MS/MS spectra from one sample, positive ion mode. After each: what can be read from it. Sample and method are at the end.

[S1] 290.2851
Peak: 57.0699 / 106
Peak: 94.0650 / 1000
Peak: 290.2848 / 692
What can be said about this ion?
The ion is C20H36N+. Estimated probability 1.00. Elutes at 9.5 min.
Fragment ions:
  57.0699: C4H9+
  94.0650: C6H8N+
  290.2848: precursor

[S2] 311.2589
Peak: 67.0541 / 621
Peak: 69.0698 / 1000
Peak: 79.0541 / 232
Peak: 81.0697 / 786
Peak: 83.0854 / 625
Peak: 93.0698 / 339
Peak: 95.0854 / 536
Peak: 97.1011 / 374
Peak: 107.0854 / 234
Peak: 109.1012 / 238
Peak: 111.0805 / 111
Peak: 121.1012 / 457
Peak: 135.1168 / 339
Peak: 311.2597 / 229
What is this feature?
The ion is C19H35O3+. Likely class: Glycerolipids. Estimated probability 1.00. Elutes at 9.5 min.
Fragment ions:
  67.0541: C5H7+
  69.0698: C5H9+
  79.0541: C6H7+
  81.0697: C6H9+
  83.0854: C6H11+
  93.0698: C7H9+
  95.0854: C7H11+
  97.1011: C7H13+
  107.0854: C8H11+
  109.1012: C8H13+
  111.0805: C7H11O+
  121.1012: C9H13+
  135.1168: C10H15+
  311.2597: precursor

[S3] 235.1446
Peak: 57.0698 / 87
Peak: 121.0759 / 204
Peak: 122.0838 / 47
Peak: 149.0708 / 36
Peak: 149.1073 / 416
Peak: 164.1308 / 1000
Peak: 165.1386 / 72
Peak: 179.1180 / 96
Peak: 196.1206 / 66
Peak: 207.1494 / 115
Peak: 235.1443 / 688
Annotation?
Best ion formula, uncertain: C13H19N2O2+. Estimated probability 0.81. Elutes at 9.6 min.
Fragment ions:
  57.0698: C4H9+
  121.0759: C7H9N2+
  149.1073: C9H13N2+
  164.1308: C10H16N2+•
  165.1386: C10H17N2+
  179.1180: C10H15N2O+
  207.1494: C12H19N2O+
  235.1443: precursor

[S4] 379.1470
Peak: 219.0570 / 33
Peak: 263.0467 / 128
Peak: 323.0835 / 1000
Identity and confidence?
No confident match or formula. Elutes at 9.6 min.

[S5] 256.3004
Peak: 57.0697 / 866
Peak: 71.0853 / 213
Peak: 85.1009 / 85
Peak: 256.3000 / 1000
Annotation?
The ion is C17H38N+. Likely class: Organonitrogen compounds. Estimated probability 1.00. Elutes at 9.7 min.
Fragment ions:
  57.0697: C4H9+
  71.0853: C5H11+
  85.1009: C6H13+
  256.3000: precursor

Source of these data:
Organism or sample type: Escherichia coli
MS platform: Orbitrap ID-X
Preparation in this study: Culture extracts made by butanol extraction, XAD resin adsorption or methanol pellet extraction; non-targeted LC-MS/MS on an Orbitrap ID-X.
Extract: butanol
Method: Orbitrap ID-X LC-MS/MS
Genotype: empty vector control
Study: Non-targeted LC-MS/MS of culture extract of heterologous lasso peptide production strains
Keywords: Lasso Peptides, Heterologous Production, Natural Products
